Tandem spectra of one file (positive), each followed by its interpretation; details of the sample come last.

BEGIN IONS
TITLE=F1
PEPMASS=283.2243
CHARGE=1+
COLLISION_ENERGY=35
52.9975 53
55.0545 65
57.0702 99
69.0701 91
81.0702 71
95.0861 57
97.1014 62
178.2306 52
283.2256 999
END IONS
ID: C15H32NaO3+; most likely C15H32O3 as [M+Na]+. No structure assigned. This ion alone may not settle the call. Confidence 0.90. It comes off at 807 s.
Peak assignments: m/z 55.0545 C4H7+ | m/z 57.0702 C4H9+ | m/z 69.0701 C5H9+ | m/z 81.0702 C6H9+ | m/z 95.0861 C7H11+ (C8H21NaO3 lost) | m/z 97.1014 C7H13+ (C8H19NaO3 lost) | m/z 283.2256 precursor

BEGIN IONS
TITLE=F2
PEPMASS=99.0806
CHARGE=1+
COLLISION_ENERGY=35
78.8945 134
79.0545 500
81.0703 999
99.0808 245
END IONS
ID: C6H11O+; most likely C6H10O as [M+H]+. No structure assigned. Confidence 0.99. It comes off at 823 s.
Structure candidates for C6H10O [M+H]+, most likely first: 12% Cyclohexanone, O=C1CCCCC1 | 7% 4-Hexenal, CC=CCCC=O | 3% 5-Hexene-2-one, C=CCCC(C)=O | 78% not listed
Peak assignments: m/z 81.0703 C6H9+ (H2O lost) | m/z 99.0808 precursor

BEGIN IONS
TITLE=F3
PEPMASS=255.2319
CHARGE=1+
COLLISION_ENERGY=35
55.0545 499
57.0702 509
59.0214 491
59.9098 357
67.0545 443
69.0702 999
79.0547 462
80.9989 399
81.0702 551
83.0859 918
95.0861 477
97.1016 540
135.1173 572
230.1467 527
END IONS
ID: The ion is C16H31O2+. Confidence 1.00. It comes off at 809 s.
Peak assignments: m/z 55.0545 C4H7+ | m/z 57.0702 C4H9+ (C12H22O2 lost) | m/z 67.0545 C5H7+ (C11H24O2 lost) | m/z 69.0702 C5H9+ (C11H22O2 lost) | m/z 79.0547 C6H7+ (C10H24O2 lost) | m/z 81.0702 C6H9+ (C10H22O2 lost) | m/z 83.0859 C6H11+ (C10H20O2 lost) | m/z 95.0861 C7H11+ (C9H20O2 lost) | m/z 97.1016 C7H13+ (C9H18O2 lost) | m/z 135.1173 C10H15+ (C6H16O2 lost)

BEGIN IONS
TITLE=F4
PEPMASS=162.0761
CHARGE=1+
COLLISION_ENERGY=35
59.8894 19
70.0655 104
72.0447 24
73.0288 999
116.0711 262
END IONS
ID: The ion is C6H12NO4+. Confidence 0.99. It comes off at 803 s.
Peak assignments: m/z 70.0655 C4H8N+ (C2H4O4 lost) | m/z 73.0288 C3H5O2+ (C3H7NO2 lost) | m/z 116.0711 C5H10NO2+ (CH2O2 lost)

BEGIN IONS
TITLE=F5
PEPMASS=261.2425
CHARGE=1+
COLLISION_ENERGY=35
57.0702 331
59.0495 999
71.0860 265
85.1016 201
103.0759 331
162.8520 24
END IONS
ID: C15H33O3+; most likely C15H32O3 as [M+H]+. No structure assigned. Confidence 0.97. It comes off at 811 s.
Structure candidates for C15H32O3 [M+H]+, most likely first: 45% 1-[2-(2-methoxyethoxy)ethoxy]decane, CCCCCCCCCCOCCOCCOC | 55% not listed
Peak assignments: m/z 57.0702 C4H9+ | m/z 59.0495 C3H7O+ | m/z 71.0860 C5H11+ (C10H22O3 lost) | m/z 85.1016 C6H13+ (C9H20O3 lost) | m/z 103.0759 C5H11O2+ (C10H22O lost)

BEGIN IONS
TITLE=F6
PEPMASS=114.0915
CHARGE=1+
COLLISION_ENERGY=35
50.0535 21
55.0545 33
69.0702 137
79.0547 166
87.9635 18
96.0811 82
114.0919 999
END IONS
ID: The ion is C6H12NO+. Confidence 1.00. It comes off at 817 s.
Peak assignments: m/z 55.0545 C4H7+ (C2H5NO lost) | m/z 69.0702 C5H9+ (CH3NO lost) | m/z 79.0547 C6H7+ (H2O + NH3 lost) | m/z 96.0811 C6H10N+ (H2O lost) | m/z 114.0919 precursor

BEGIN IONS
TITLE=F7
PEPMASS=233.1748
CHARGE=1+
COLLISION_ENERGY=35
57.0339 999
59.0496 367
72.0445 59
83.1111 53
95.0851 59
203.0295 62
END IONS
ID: The ion is C12H25O4+. Confidence 0.98. It comes off at 803 s.
Structure candidates, most likely first: 5% C=CCOCC(C)OCC(C)OCC(C)O as [M+H]+ | 5% Tetrapropylene glycol, CC(O)COC(C)COC(C)COC(C)CO as [M+H-H2O]+ | 90% not listed
Peak assignments: m/z 57.0339 C3H5O+ (C9H20O3 lost) | m/z 59.0496 C3H7O+ (C9H18O3 lost) | m/z 95.0851 C7H11+ (C5H14O4 lost)

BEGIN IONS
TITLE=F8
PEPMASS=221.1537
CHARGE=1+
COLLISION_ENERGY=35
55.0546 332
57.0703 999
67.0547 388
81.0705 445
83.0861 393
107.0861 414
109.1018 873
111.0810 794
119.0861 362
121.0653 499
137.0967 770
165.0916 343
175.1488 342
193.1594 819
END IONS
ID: The ion is C14H21O2+. Confidence 1.00. It comes off at 806 s.
Peak assignments: m/z 55.0546 C4H7+ (C10H14O2 lost) | m/z 57.0703 C4H9+ (C10H12O2 lost) | m/z 67.0547 C5H7+ (C9H14O2 lost) | m/z 81.0705 C6H9+ (C8H12O2 lost) | m/z 83.0861 C6H11+ (C8H10O2 lost) | m/z 107.0861 C8H11+ (C6H10O2 lost) | m/z 109.1018 C8H13+ (C6H8O2 lost) | m/z 111.0810 C7H11O+ (C7H10O lost) | m/z 119.0861 C9H11+ (C5H10O2 lost) | m/z 121.0653 C8H9O+ (C6H12O lost) | m/z 137.0967 C9H13O+ (C5H8O lost) | m/z 165.0916 C10H13O2+ (C4H8 lost) | m/z 175.1488 C13H19+ (CH2O2 lost) | m/z 193.1594 C13H21O+ (CO lost)

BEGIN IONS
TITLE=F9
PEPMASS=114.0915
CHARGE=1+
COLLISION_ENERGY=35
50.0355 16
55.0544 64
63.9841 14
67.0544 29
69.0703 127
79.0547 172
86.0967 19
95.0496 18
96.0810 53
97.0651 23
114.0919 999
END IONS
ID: The ion is C6H12NO+. Confidence 1.00. It comes off at 822 s.
Peak assignments: m/z 55.0544 C4H7+ (C2H5NO lost) | m/z 67.0544 C5H7+ (CH5NO lost) | m/z 69.0703 C5H9+ (CH3NO lost) | m/z 79.0547 C6H7+ (H2O + NH3 lost) | m/z 86.0967 C5H12N+ (CO lost) | m/z 96.0810 C6H10N+ (H2O lost) | m/z 97.0651 C6H9O+ (NH3 lost) | m/z 114.0919 precursor

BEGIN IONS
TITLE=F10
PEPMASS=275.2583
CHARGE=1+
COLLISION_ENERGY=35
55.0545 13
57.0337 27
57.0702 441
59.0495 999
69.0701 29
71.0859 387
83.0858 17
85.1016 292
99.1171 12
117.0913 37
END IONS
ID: C16H35O3+; most likely C16H34O3 as [M+H]+. No structure assigned. Confidence 0.99. It comes off at 818 s.
Structure candidates for C16H34O3 [M+H]+, most likely first: 11% 1-(1-decoxypropan-2-yloxy)propan-2-ol, CCCCCCCCCCOCC(C)OCC(C)O | 8% CC(C)CCCC(C)CCOCC(C)OCC(C)O (in silico) | 81% not listed
Peak assignments: m/z 57.0702 C4H9+ | m/z 59.0495 C3H7O+ | m/z 71.0859 C5H11+ | m/z 85.1016 C6H13+ (C10H22O3 lost)

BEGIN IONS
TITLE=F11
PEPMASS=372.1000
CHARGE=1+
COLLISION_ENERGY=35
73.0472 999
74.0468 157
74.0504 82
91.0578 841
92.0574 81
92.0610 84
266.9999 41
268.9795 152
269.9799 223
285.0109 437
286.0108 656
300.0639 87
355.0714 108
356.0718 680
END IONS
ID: No annotation. It comes off at 810 s.

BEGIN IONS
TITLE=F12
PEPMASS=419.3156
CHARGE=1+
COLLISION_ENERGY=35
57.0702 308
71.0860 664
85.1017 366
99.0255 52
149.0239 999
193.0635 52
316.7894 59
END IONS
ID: Formula C26H42O4 ([M+H]+), rings plus double bonds: 6. No structure assigned. It comes off at 804 s.
Peak assignments: m/z 57.0702 C4H9+ | m/z 71.0860 C5H11+ | m/z 85.1017 C6H13+ | m/z 149.0239 C8H5O3+

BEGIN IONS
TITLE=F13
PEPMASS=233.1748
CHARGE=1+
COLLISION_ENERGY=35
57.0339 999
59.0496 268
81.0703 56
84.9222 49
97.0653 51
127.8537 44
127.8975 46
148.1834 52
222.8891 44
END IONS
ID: The ion is C12H25O4+. Confidence 0.98. It comes off at 808 s.
Structure candidates, most likely first: 5% C=CCOCC(C)OCC(C)OCC(C)O as [M+H]+ | 5% Tetrapropylene glycol, CC(O)COC(C)COC(C)COC(C)CO as [M+H-H2O]+ | 90% not listed
Peak assignments: m/z 57.0339 C3H5O+ (C9H20O3 lost) | m/z 59.0496 C3H7O+ (C9H18O3 lost) | m/z 81.0703 C6H9+ (C6H16O4 lost) | m/z 97.0653 C6H9O+ (C6H16O3 lost)

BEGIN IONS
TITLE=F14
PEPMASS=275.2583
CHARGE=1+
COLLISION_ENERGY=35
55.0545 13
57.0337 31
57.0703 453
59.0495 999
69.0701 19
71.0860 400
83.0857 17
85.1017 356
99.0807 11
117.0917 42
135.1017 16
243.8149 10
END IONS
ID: C16H35O3+; most likely C16H34O3 as [M+H]+. No structure assigned. Confidence 0.99. It comes off at 813 s.
Structure candidates for C16H34O3 [M+H]+, most likely first: 11% 1-(1-decoxypropan-2-yloxy)propan-2-ol, CCCCCCCCCCOCC(C)OCC(C)O | 8% CC(C)CCCC(C)CCOCC(C)OCC(C)O (in silico) | 81% not listed
Peak assignments: m/z 57.0703 C4H9+ | m/z 59.0495 C3H7O+ | m/z 71.0860 C5H11+ | m/z 85.1017 C6H13+ (C10H22O3 lost) | m/z 117.0917 C6H13O2+ (C10H22O lost)

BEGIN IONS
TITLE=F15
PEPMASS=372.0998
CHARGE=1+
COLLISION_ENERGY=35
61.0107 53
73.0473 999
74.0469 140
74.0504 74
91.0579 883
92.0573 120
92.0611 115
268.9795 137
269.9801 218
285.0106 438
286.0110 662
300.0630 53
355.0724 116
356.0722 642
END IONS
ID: Not annotated. It comes off at 815 s.

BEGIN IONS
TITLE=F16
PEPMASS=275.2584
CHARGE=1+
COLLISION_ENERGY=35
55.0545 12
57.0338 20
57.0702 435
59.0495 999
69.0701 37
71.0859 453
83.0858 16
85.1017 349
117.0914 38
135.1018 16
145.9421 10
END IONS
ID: C16H35O3+; most likely C16H34O3 as [M+H]+. No structure assigned. Confidence 0.99. It comes off at 808 s.
Structure candidates for C16H34O3 [M+H]+, most likely first: 11% 1-(1-decoxypropan-2-yloxy)propan-2-ol, CCCCCCCCCCOCC(C)OCC(C)O | 8% CC(C)CCCC(C)CCOCC(C)OCC(C)O (in silico) | 81% not listed
Peak assignments: m/z 57.0702 C4H9+ | m/z 59.0495 C3H7O+ | m/z 71.0859 C5H11+ | m/z 85.1017 C6H13+ (C10H22O3 lost)

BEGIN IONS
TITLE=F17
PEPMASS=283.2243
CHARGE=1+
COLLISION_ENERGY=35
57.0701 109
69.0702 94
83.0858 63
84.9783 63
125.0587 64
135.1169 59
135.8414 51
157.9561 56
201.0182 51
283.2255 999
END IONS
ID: C15H32NaO3+; most likely C15H32O3 as [M+Na]+. No structure assigned. This ion alone may not settle the call. Confidence 0.90. It comes off at 817 s.
Peak assignments: m/z 57.0701 C4H9+ | m/z 69.0702 C5H9+ | m/z 83.0858 C6H11+ | m/z 125.0587 C5H10NaO2+ (C10H22O lost) | m/z 135.1169 C10H15+ (C5H17NaO3 lost) | m/z 283.2255 precursor

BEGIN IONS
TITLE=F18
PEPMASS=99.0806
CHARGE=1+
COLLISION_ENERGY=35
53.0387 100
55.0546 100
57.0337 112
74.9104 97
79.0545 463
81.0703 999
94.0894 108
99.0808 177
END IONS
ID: C6H11O+; most likely C6H10O as [M+H]+. No structure assigned. Confidence 0.77. It comes off at 818 s.
Structure candidates for C6H10O [M+H]+, most likely first: 12% Cyclohexanone, O=C1CCCCC1 | 8% 3-methylcyclopentanone, CC1CCC(=O)C1 | 7% 4-hexen-3-one, CC=CC(=O)CC | 73% not listed
Peak assignments: m/z 53.0387 C4H5+ (C2H6O lost) | m/z 55.0546 C4H7+ (C2H4O lost) | m/z 57.0337 C3H5O+ (C3H6 lost) | m/z 81.0703 C6H9+ (H2O lost) | m/z 99.0808 precursor

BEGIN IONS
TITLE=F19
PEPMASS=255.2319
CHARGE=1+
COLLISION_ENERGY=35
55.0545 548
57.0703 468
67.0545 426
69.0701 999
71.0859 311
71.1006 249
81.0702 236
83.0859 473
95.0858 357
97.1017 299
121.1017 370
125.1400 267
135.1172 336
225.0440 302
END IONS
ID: The ion is C16H31O2+. Confidence 1.00. It comes off at 814 s.
Peak assignments: m/z 55.0545 C4H7+ | m/z 57.0703 C4H9+ (C12H22O2 lost) | m/z 67.0545 C5H7+ (C11H24O2 lost) | m/z 69.0701 C5H9+ (C11H22O2 lost) | m/z 71.0859 C5H11+ (C11H20O2 lost) | m/z 81.0702 C6H9+ (C10H22O2 lost) | m/z 83.0859 C6H11+ (C10H20O2 lost) | m/z 95.0858 C7H11+ (C9H20O2 lost) | m/z 97.1017 C7H13+ (C9H18O2 lost) | m/z 121.1017 C9H13+ (C7H18O2 lost) | m/z 135.1172 C10H15+ (C6H16O2 lost)

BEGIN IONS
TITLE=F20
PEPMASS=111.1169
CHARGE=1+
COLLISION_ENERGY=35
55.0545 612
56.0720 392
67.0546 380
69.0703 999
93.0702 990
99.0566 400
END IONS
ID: The ion is C8H15+. Confidence 1.00. It comes off at 814 s.
Peak assignments: m/z 55.0545 C4H7+ (C4H8 lost) | m/z 67.0546 C5H7+ (C3H8 lost) | m/z 69.0703 C5H9+ (C3H6 lost)

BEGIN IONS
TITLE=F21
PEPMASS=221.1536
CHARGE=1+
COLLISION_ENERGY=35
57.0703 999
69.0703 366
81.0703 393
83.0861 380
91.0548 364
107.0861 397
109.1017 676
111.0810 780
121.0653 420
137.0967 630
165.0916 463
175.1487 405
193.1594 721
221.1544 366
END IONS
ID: The ion is C14H21O2+. Confidence 1.00. It comes off at 819 s.
Peak assignments: m/z 57.0703 C4H9+ (C10H12O2 lost) | m/z 69.0703 C5H9+ (C9H12O2 lost) | m/z 81.0703 C6H9+ (C8H12O2 lost) | m/z 83.0861 C6H11+ (C8H10O2 lost) | m/z 91.0548 C7H7+ (C7H14O2 lost) | m/z 107.0861 C8H11+ (C6H10O2 lost) | m/z 109.1017 C8H13+ (C6H8O2 lost) | m/z 111.0810 C7H11O+ (C7H10O lost) | m/z 121.0653 C8H9O+ (C6H12O lost) | m/z 137.0967 C9H13O+ (C5H8O lost) | m/z 165.0916 C10H13O2+ (C4H8 lost) | m/z 175.1487 C13H19+ (CH2O2 lost) | m/z 193.1594 C13H21O+ (CO lost) | m/z 221.1544 precursor

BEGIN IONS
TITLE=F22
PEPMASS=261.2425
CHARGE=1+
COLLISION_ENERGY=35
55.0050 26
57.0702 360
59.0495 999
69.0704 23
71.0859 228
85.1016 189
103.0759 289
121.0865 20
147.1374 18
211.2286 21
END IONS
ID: C15H33O3+; most likely C15H32O3 as [M+H]+. No structure assigned. Confidence 0.97. It comes off at 806 s.
Structure candidates for C15H32O3 [M+H]+, most likely first: 45% 1-[2-(2-methoxyethoxy)ethoxy]decane, CCCCCCCCCCOCCOCCOC | 55% not listed
Peak assignments: m/z 57.0702 C4H9+ | m/z 59.0495 C3H7O+ | m/z 71.0859 C5H11+ (C10H22O3 lost) | m/z 85.1016 C6H13+ (C9H20O3 lost) | m/z 103.0759 C5H11O2+ (C10H22O lost)

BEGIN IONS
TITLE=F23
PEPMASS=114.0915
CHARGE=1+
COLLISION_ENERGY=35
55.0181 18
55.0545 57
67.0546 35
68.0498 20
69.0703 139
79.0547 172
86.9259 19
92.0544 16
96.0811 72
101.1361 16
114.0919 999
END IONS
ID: The ion is C6H12NO+. Confidence 1.00. It comes off at 811 s.
Peak assignments: m/z 55.0181 C3H3O+ (C3H9N lost) | m/z 55.0545 C4H7+ (C2H5NO lost) | m/z 67.0546 C5H7+ (CH5NO lost) | m/z 68.0498 C4H6N+ (C2H6O lost) | m/z 69.0703 C5H9+ (CH3NO lost) | m/z 79.0547 C6H7+ (H2O + NH3 lost) | m/z 96.0811 C6H10N+ (H2O lost) | m/z 114.0919 precursor

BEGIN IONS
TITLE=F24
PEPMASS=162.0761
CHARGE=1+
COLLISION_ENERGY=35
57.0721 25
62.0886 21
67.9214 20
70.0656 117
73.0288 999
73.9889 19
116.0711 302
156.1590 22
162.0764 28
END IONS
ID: The ion is C6H12NO4+. Confidence 0.99. It comes off at 819 s.
Peak assignments: m/z 70.0656 C4H8N+ (C2H4O4 lost) | m/z 73.0288 C3H5O2+ (C3H7NO2 lost) | m/z 116.0711 C5H10NO2+ (CH2O2 lost) | m/z 162.0764 precursor

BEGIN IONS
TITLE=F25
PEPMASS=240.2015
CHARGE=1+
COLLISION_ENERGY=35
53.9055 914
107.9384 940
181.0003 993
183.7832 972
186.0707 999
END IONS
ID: Unknown. It comes off at 812 s.

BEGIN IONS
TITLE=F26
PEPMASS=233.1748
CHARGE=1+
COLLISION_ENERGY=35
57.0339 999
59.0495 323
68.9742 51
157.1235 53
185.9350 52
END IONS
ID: The ion is C12H25O4+. Confidence 0.96. It comes off at 819 s.
Structure candidates, most likely first: 6% CC=COC(C)COCC(C)OCC(C)O as [M+H]+ (in silico) | 5% CC=COCC(C)OCC(C)OCC(C)O as [M+H]+ | 4% Tetrapropylene glycol, CC(O)COC(C)COC(C)COC(C)CO as [M+H-H2O]+ | 85% not listed
Peak assignments: m/z 57.0339 C3H5O+ (C9H20O3 lost) | m/z 59.0495 C3H7O+ (C9H18O3 lost) | m/z 157.1235 C9H17O2+ (C3H8O2 lost)

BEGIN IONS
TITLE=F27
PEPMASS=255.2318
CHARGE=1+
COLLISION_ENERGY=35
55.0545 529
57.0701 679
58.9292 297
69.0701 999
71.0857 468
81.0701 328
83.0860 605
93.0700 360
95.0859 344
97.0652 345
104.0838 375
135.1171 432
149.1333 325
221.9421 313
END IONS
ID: The ion is C16H31O2+. Confidence 1.00. It comes off at 821 s.
Peak assignments: m/z 55.0545 C4H7+ | m/z 57.0701 C4H9+ (C12H22O2 lost) | m/z 69.0701 C5H9+ (C11H22O2 lost) | m/z 71.0857 C5H11+ (C11H20O2 lost) | m/z 81.0701 C6H9+ (C10H22O2 lost) | m/z 83.0860 C6H11+ (C10H20O2 lost) | m/z 93.0700 C7H9+ (C9H22O2 lost) | m/z 95.0859 C7H11+ (C9H20O2 lost) | m/z 97.0652 C6H9O+ (C10H22O lost) | m/z 135.1171 C10H15+ (C6H16O2 lost)

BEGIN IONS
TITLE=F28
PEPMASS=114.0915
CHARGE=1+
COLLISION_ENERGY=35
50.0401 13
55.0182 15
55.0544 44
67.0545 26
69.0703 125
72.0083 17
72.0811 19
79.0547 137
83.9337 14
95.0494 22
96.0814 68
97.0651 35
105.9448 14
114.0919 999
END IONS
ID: The ion is C6H12NO+. Confidence 1.00. It comes off at 806 s.
Peak assignments: m/z 55.0182 C3H3O+ (C3H9N lost) | m/z 55.0544 C4H7+ (C2H5NO lost) | m/z 67.0545 C5H7+ (CH5NO lost) | m/z 69.0703 C5H9+ (CH3NO lost) | m/z 72.0811 C4H10N+ (C2H2O lost) | m/z 79.0547 C6H7+ (H2O + NH3 lost) | m/z 96.0814 C6H10N+ (H2O lost) | m/z 97.0651 C6H9O+ (NH3 lost) | m/z 114.0919 precursor

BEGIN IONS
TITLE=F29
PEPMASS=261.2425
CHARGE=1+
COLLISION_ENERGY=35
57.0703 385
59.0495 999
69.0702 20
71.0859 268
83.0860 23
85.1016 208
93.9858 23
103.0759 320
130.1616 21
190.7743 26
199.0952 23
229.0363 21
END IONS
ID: C15H33O3+; most likely C15H32O3 as [M+H]+. No structure assigned. Confidence 0.97. It comes off at 817 s.
Structure candidates for C15H32O3 [M+H]+, most likely first: 45% 1-[2-(2-methoxyethoxy)ethoxy]decane, CCCCCCCCCCOCCOCCOC | 55% not listed
Peak assignments: m/z 57.0703 C4H9+ | m/z 59.0495 C3H7O+ | m/z 71.0859 C5H11+ (C10H22O3 lost) | m/z 85.1016 C6H13+ (C9H20O3 lost) | m/z 103.0759 C5H11O2+ (C10H22O lost)

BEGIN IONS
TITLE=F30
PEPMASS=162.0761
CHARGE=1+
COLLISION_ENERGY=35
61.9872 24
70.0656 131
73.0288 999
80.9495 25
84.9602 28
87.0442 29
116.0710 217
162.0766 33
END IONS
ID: The ion is C6H12NO4+. Confidence 0.99. It comes off at 814 s.
Peak assignments: m/z 70.0656 C4H8N+ (C2H4O4 lost) | m/z 73.0288 C3H5O2+ (C3H7NO2 lost) | m/z 116.0710 C5H10NO2+ (CH2O2 lost) | m/z 162.0766 precursor

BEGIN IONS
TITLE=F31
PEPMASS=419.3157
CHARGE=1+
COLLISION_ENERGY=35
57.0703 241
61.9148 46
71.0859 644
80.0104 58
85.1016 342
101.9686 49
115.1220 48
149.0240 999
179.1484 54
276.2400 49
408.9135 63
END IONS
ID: C26H43O4+ fits the precursor and fragments; [M+H]+ of C26H42O4. Structure not assigned. It comes off at 810 s.
Peak assignments: m/z 57.0703 C4H9+ | m/z 71.0859 C5H11+ | m/z 85.1016 C6H13+ | m/z 149.0240 C8H5O3+

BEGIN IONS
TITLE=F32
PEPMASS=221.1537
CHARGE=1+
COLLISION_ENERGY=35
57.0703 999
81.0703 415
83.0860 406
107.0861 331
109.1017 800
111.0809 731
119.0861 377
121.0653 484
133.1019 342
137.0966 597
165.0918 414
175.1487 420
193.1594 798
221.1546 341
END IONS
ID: The ion is C14H21O2+. Confidence 1.00. It comes off at 813 s.
Peak assignments: m/z 57.0703 C4H9+ (C10H12O2 lost) | m/z 81.0703 C6H9+ (C8H12O2 lost) | m/z 83.0860 C6H11+ (C8H10O2 lost) | m/z 107.0861 C8H11+ (C6H10O2 lost) | m/z 109.1017 C8H13+ (C6H8O2 lost) | m/z 111.0809 C7H11O+ (C7H10O lost) | m/z 119.0861 C9H11+ (C5H10O2 lost) | m/z 121.0653 C8H9O+ (C6H12O lost) | m/z 133.1019 C10H13+ (C4H8O2 lost) | m/z 137.0966 C9H13O+ (C5H8O lost) | m/z 165.0918 C10H13O2+ (C4H8 lost) | m/z 175.1487 C13H19+ (CH2O2 lost) | m/z 193.1594 C13H21O+ (CO lost) | m/z 221.1546 precursor

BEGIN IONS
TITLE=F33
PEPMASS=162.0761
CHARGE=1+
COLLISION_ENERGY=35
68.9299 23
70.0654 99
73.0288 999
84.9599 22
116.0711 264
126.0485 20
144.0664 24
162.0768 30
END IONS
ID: The ion is C6H12NO4+. Confidence 0.99. It comes off at 808 s.
Peak assignments: m/z 70.0654 C4H8N+ (C2H4O4 lost) | m/z 73.0288 C3H5O2+ (C3H7NO2 lost) | m/z 116.0711 C5H10NO2+ (CH2O2 lost) | m/z 162.0768 precursor

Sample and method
Sample origin: Vibrio cholerae
Instrument: Thermo Fusion Orbitrap
Sample metadata: method: rp pos; material: bacterial cells; strain: N16961 background; factor: mutanat; sample source: Bacterial origin
Study: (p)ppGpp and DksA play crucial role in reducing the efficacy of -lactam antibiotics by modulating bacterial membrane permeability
